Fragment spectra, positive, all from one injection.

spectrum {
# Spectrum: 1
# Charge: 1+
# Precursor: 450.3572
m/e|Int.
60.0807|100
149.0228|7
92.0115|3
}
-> Best ion formula, uncertain: C27H48NO4+. Eluted at 1717 s. CE 30.
Peaks: 60.0807 = C3H10N+; 149.0228 = C8H5O3+

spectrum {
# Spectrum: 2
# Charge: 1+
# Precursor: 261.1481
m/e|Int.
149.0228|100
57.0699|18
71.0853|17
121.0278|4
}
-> The ion is C16H21O3+. Class: Benzene and substituted derivatives. Eluted at 1715 s. CE 30.
Peaks: 57.0699 = C4H9+; 71.0853 = C5H11+; 149.0228 = C8H5O3+

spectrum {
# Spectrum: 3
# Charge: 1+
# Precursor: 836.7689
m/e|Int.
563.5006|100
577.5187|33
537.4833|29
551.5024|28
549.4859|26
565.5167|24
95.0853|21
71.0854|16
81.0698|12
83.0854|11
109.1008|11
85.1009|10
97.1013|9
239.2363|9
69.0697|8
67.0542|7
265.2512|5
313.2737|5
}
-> [M+NH4]+ of TG 49:1, C52H98O6 (rule-based lipid annotation). Eluted at 1717 s. CE 30.
Peaks: 67.0542 = C5H7+; 69.0697 = C5H9+; 71.0854 = C5H11+; 81.0698 = C6H9+; 83.0854 = C6H11+; 85.1009 = C6H13+; 95.0853 = C7H11+; 97.1013 = C7H13+; 109.1008 = C8H13+; 239.2363 = C16H31O+; 265.2512 = C18H33O+; 313.2737 = C19H37O3+; 549.4859 = C35H65O4+; 551.5024 = C35H67O4+; 563.5006 = C36H67O4+; 565.5167 = C36H69O4+; 577.5187 = C37H69O4+

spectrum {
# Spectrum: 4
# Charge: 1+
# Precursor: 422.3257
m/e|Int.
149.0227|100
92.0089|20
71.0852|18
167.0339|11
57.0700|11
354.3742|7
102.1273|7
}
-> Likely formula C25H40O4 ([M+NH4]+, ion C25H44NO4+). Class: Benzene and substituted derivatives. Eluted at 1716 s. CE 30.
Peaks: 57.0700 = C4H9+; 71.0852 = C5H11+; 149.0227 = C8H5O3+; 167.0339 = C8H7O4+

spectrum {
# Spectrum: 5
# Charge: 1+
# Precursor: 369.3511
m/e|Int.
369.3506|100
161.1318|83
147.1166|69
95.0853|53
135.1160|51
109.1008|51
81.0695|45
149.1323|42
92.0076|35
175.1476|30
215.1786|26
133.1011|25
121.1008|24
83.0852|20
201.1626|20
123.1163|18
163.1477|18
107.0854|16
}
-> The ion is C27H45+. Class: Steroids and steroid derivatives. Eluted at 1718 s. CE 30.
Peaks: 81.0695 = C6H9+; 83.0852 = C6H11+; 95.0853 = C7H11+; 107.0854 = C8H11+; 109.1008 = C8H13+; 121.1008 = C9H13+; 123.1163 = C9H15+; 133.1011 = C10H13+; 135.1160 = C10H15+; 147.1166 = C11H15+; 149.1323 = C11H17+; 161.1318 = C12H17+; 163.1477 = C12H19+; 175.1476 = C13H19+; 201.1626 = C15H21+; 215.1786 = C16H23+; 369.3506 = C27H45+ precursor

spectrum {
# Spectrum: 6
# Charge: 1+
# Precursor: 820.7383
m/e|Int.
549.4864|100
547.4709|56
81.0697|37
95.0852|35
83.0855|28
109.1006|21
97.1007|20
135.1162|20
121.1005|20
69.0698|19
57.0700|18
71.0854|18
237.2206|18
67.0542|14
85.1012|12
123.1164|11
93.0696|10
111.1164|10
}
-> Lipid: TG 48:2 (C51H94O6, [M+NH4]+). Eluted at 1717 s. CE 30.
Peaks: 57.0700 = C4H9+; 67.0542 = C5H7+; 69.0698 = C5H9+; 71.0854 = C5H11+; 81.0697 = C6H9+; 83.0855 = C6H11+; 85.1012 = C6H13+; 93.0696 = C7H9+; 95.0852 = C7H11+; 97.1007 = C7H13+; 109.1006 = C8H13+; 111.1164 = C8H15+; 121.1005 = C9H13+; 123.1164 = C9H15+; 135.1162 = C10H15+; 237.2206 = C16H29O+; 547.4709 = C35H63O4+; 549.4864 = C35H65O4+

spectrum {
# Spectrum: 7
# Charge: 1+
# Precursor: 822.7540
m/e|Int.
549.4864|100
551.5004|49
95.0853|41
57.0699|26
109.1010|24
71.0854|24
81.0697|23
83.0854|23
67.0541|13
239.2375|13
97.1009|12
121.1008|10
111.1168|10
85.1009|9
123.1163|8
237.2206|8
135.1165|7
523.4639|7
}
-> [M+NH4]+ of TG 48:1, C51H96O6 (rule-based lipid annotation). Eluted at 1719 s. CE 30.
Peaks: 57.0699 = C4H9+; 67.0541 = C5H7+; 71.0854 = C5H11+; 81.0697 = C6H9+; 83.0854 = C6H11+; 85.1009 = C6H13+; 95.0853 = C7H11+; 97.1009 = C7H13+; 109.1010 = C8H13+; 111.1168 = C8H15+; 121.1008 = C9H13+; 123.1163 = C9H15+; 135.1165 = C10H15+; 237.2206 = C16H29O+; 549.4864 = C35H65O4+; 551.5004 = C35H67O4+

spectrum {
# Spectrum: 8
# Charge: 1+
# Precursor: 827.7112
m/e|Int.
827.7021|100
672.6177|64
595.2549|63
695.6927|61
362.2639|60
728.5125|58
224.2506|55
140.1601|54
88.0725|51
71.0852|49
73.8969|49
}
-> Unknown. Eluted at 1714 s. CE 30.

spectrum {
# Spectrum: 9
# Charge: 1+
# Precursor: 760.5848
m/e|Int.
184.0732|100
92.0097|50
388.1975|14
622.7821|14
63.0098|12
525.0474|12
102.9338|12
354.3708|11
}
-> Lipid: PC 34:1 (C42H82NO8P, [M+H]+). Eluted at 1720 s. CE 30.
Peaks: 63.0098 = C4HN+•; 184.0732 = C5H15NO4P+; 354.3708 = C23H48NO+

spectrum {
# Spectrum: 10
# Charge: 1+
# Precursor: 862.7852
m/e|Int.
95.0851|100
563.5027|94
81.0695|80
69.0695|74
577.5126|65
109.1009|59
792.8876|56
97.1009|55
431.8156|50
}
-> Likely formula C54H100O6 ([M+NH4]+, ion C54H104NO6+). Class: Glycerolipids. Eluted at 1716 s. CE 30.
Peaks: 69.0695 = C5H9+; 81.0695 = C6H9+; 95.0851 = C7H11+; 97.1009 = C7H13+; 109.1009 = C8H13+; 563.5027 = C36H67O4+

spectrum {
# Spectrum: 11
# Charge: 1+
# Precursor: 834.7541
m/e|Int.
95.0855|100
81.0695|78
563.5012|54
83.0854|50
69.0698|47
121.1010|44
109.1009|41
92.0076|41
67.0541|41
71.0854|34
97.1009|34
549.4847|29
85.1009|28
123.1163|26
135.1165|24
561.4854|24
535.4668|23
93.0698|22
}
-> Level 3: TG 49:2 | C52H96O6 | [M+NH4]+. Sum composition; the individual chains are not resolved. Eluted at 1716 s. CE 30.
Peaks: 67.0541 = C5H7+; 69.0698 = C5H9+; 71.0854 = C5H11+; 81.0695 = C6H9+; 83.0854 = C6H11+; 85.1009 = C6H13+; 93.0698 = C7H9+; 95.0855 = C7H11+; 97.1009 = C7H13+; 109.1009 = C8H13+; 121.1010 = C9H13+; 123.1163 = C9H15+; 135.1165 = C10H15+; 549.4847 = C35H65O4+; 561.4854 = C36H65O4+; 563.5012 = C36H67O4+

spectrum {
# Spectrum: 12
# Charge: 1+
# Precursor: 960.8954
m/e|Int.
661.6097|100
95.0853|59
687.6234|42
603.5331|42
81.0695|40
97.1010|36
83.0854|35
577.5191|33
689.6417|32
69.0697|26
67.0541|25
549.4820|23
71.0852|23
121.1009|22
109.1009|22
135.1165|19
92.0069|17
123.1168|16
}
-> The ion is C61H118NO6+. Class: Glycerolipids. Eluted at 1715 s. CE 30.
Peaks: 67.0541 = C5H7+; 69.0697 = C5H9+; 71.0852 = C5H11+; 81.0695 = C6H9+; 83.0854 = C6H11+; 95.0853 = C7H11+; 97.1010 = C7H13+; 109.1009 = C8H13+; 121.1009 = C9H13+; 123.1168 = C9H15+; 135.1165 = C10H15+; 577.5191 = C37H69O4+; 603.5331 = C39H71O4+; 661.6097 = C43H81O4+; 689.6417 = C45H85O4+

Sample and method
Organism or sample type: Mus musculus
Acquired on: Thermo Q Exactive Orbitrap
This injection: material: differentiated adipocytes (cultured cells); dose: 100 uM; time: 96 h; genotype: wild type; strain: 3T3-L1; treatment: even-chain fatty acid mix (FA 16:0, FA 16:1(9Z))
Dataset: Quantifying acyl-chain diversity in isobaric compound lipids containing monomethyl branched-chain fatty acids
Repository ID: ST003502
